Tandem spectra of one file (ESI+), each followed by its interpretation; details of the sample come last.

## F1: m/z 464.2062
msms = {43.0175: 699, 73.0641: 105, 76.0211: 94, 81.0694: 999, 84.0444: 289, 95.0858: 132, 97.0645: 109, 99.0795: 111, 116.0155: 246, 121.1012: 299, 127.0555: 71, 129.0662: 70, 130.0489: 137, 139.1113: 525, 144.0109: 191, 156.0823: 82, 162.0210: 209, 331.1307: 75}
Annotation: C19H34N3O8S+; most likely C19H33N3O8S as [M+H]+. No structure assigned. Class: Carboxylic acids and derivatives. Observed at 1.3 min.
Peaks:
331.1307 = C14H23N2O5S+
162.0210 = C5H8NO3S+
144.0109 = C5H6NO2S+
139.1113 = C9H15O+
130.0489 = C5H8NO3+
129.0662 = C5H9N2O2+
121.1012 = C9H13+
116.0155 = C4H6NOS+
99.0795 = C6H11O+
97.0645 = C6H9O+
95.0858 = C7H11+
84.0444 = C4H6NO+
81.0694 = C6H9+
76.0211 = C2H6NS+
73.0641 = C4H9O+
43.0175 = C2H3O+

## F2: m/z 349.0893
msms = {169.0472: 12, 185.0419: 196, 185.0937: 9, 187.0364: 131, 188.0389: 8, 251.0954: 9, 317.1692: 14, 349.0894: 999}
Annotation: C15H18NaO8+; most likely C15H18O8 as [M+Na]+. No structure assigned. Observed at 1.4 min.
Peaks:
349.0894 = C15H18NaO8+ precursor
187.0364 = C9H8NaO3+
185.0937 = C11H14NaO+
185.0419 = C6H10NaO5+
169.0472 = C6H10NaO4+
Chance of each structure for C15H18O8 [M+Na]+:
0.08 O=C(C=Cc1ccccc1O)OC1OC(CO)C(O)C(O)C1O
0.05 O=C(O)C=Cc1ccccc1OC1OC(CO)C(O)C(O)C1O
0.05 O=C(O)C=Cc1ccc(OC2OC(CO)C(O)C(O)C2O)cc1
0.05 Coumaroyl Hexoside, O=C(C=Cc1ccc(O)cc1)OC1OC(CO)C(O)C(O)C1O
0.77 not listed

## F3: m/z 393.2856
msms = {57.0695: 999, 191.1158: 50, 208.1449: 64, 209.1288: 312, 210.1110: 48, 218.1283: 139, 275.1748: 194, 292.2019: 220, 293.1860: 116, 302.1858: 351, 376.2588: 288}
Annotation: The ion is C21H37N4O3+. Observed at 2.3 min.
Peaks:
376.2588 = C21H34N3O3+
302.1858 = C19H26O3+•
293.1860 = C16H25N2O3+
292.2019 = C16H26N3O2+
275.1748 = C16H23N2O2+
218.1283 = C12H16N3O+
210.1110 = C11H16NO3+
209.1288 = C11H17N2O2+
208.1449 = C11H18N3O+
57.0695 = C4H9+

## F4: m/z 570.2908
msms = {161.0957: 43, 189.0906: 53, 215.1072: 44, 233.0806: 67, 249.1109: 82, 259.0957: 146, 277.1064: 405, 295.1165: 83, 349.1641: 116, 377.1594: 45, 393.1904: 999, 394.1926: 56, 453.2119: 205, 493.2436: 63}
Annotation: C28H44NO11+; most likely C28H40O11 as [M+NH4]+. No structure assigned. Class: Carboxylic acids and derivatives. Observed at 2.8 min.
Peaks:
493.2436 = C26H37O9+
453.2119 = C23H33O9+
393.1904 = C21H29O7+
377.1594 = C20H25O7+
349.1641 = C19H25O6+
295.1165 = C15H19O6+
277.1064 = C15H17O5+
259.0957 = C15H15O4+
249.1109 = C14H17O4+
233.0806 = C13H13O4+
215.1072 = C14H15O2+
189.0906 = C12H13O2+
161.0957 = C11H13O+
Chance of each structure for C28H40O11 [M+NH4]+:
0.48 CC=C(C)C(=O)OC1C(C)=C2C(C1OC(=O)CCCCC)C(C)(OC(C)=O)CC(O)C1(O)C2OC(=O)C1(C)O
0.52 not listed

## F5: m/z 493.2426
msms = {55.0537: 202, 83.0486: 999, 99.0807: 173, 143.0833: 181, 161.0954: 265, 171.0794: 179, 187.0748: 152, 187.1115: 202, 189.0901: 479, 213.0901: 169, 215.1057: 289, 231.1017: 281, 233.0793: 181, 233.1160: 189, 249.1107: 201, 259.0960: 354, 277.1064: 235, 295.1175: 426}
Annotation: C26H37O9+; most likely C26H36O9 as [M+H]+. No structure assigned. Observed at 2.8 min.
Peaks:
295.1175 = C15H19O6+
277.1064 = C15H17O5+
259.0960 = C15H15O4+
249.1107 = C14H17O4+
233.1160 = C14H17O3+
233.0793 = C13H13O4+
231.1017 = C14H15O3+
215.1057 = C14H15O2+
213.0901 = C14H13O2+
189.0901 = C12H13O2+
187.1115 = C13H15O+
187.0748 = C12H11O2+
171.0794 = C12H11O+
161.0954 = C11H13O+
99.0807 = C6H11O+
83.0486 = C5H7O+
55.0537 = C4H7+

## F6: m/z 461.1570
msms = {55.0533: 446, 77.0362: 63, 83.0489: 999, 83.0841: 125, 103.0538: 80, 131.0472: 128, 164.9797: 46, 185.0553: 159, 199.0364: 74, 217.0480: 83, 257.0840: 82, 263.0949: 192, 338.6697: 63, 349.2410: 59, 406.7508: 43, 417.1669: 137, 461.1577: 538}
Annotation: C25H26NaO7+; most likely C25H26O7 as [M+Na]+. No structure assigned. Observed at 3.2 min.
Peaks:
461.1577 = C25H26NaO7+ precursor
417.1669 = C24H26NaO5+
199.0364 = C10H8NaO3+
131.0472 = C7H8NaO+
103.0538 = C8H7+
83.0489 = C5H7O+
55.0533 = C4H7+

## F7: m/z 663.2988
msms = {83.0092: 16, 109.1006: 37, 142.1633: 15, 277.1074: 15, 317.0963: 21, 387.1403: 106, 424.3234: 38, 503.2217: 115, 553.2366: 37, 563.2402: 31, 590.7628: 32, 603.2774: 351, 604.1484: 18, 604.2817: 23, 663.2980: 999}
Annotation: The ion is C32H48NaO13+. Observed at 3.3 min.
Peaks:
663.2980 = C32H48NaO13+ precursor
503.2217 = C25H36NaO9+
277.1074 = C15H17O5+
109.1006 = C8H13+
83.0092 = C2H4NaO2+

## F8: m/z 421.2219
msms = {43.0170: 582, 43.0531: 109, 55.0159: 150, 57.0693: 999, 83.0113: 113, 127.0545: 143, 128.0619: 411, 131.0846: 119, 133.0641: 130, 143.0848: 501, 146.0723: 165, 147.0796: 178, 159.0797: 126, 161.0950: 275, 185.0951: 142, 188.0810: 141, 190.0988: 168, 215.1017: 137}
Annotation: The ion is C23H33O7+. May be an in-source fragment. Observed at 3.4 min.
Peaks:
190.0988 = C12H14O2+•
185.0951 = C13H13O+
161.0950 = C11H13O+
159.0797 = C11H11O+
147.0796 = C10H11O+
146.0723 = C10H10O+•
143.0848 = C11H11+
133.0641 = C9H9O+
131.0846 = C10H11+
128.0619 = C10H8+•
127.0545 = C10H7+
83.0113 = C4H3O2+
57.0693 = C4H9+
43.0531 = C3H7+
43.0170 = C2H3O+

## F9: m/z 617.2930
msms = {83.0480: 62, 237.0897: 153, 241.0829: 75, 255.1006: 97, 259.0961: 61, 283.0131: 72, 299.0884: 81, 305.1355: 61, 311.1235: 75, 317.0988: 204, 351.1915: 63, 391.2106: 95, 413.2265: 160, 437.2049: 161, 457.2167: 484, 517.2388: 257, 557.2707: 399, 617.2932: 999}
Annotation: C31H46NaO11+; most likely C31H46O11 as [M+Na]+. No structure assigned. Class: Carboxylic acids and derivatives. Observed at 3.7 min.
Peaks:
617.2932 = C31H46NaO11+ precursor
557.2707 = C29H42NaO9+
457.2167 = C24H34NaO7+
413.2265 = C23H34NaO5+
351.1915 = C21H28NaO3+
311.1235 = C17H20NaO4+
259.0961 = C15H15O4+
255.1006 = C16H15O3+
241.0829 = C13H14NaO3+
83.0480 = C5H7O+
Chance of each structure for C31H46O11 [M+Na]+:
0.06 CC=C(C)C(=O)OC1C(C)=C2C(C1OC(=O)CCCCC(C)CC)C(C)(OC(C)=O)CC(O)C1(O)C2OC(=O)C1(C)O (in silico)
0.05 CCC(C)CCCCC(=O)OC1C(O)C(C)=C2C1C(C)(OC(C)=O)CC(OC(=O)C=C(C)C)C1(O)C2OC(=O)C1(C)O (in silico)
0.89 not listed

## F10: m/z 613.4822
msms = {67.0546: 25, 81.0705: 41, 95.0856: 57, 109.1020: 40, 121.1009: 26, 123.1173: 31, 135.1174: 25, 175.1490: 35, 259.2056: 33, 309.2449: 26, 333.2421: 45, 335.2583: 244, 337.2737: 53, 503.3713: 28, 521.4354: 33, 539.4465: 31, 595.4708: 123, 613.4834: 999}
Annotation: Ion formula probably C39H65O5+. Observed at 5.6 min.
Peaks:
613.4834 = C39H65O5+ precursor
595.4708 = C39H63O4+
539.4465 = C36H59O3+
521.4354 = C36H57O2+
503.3713 = C31H51O5+
337.2737 = C21H37O3+
335.2583 = C21H35O3+
333.2421 = C21H33O3+
259.2056 = C18H27O+
135.1174 = C10H15+
123.1173 = C9H15+
121.1009 = C9H13+
109.1020 = C8H13+
95.0856 = C7H11+
81.0705 = C6H9+
67.0546 = C5H7+

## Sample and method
Organism or sample type: Thapsia garganica
Preparation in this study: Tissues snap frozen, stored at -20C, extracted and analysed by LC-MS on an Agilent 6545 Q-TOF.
Data set: Thapsia Chemical Defense
Tags: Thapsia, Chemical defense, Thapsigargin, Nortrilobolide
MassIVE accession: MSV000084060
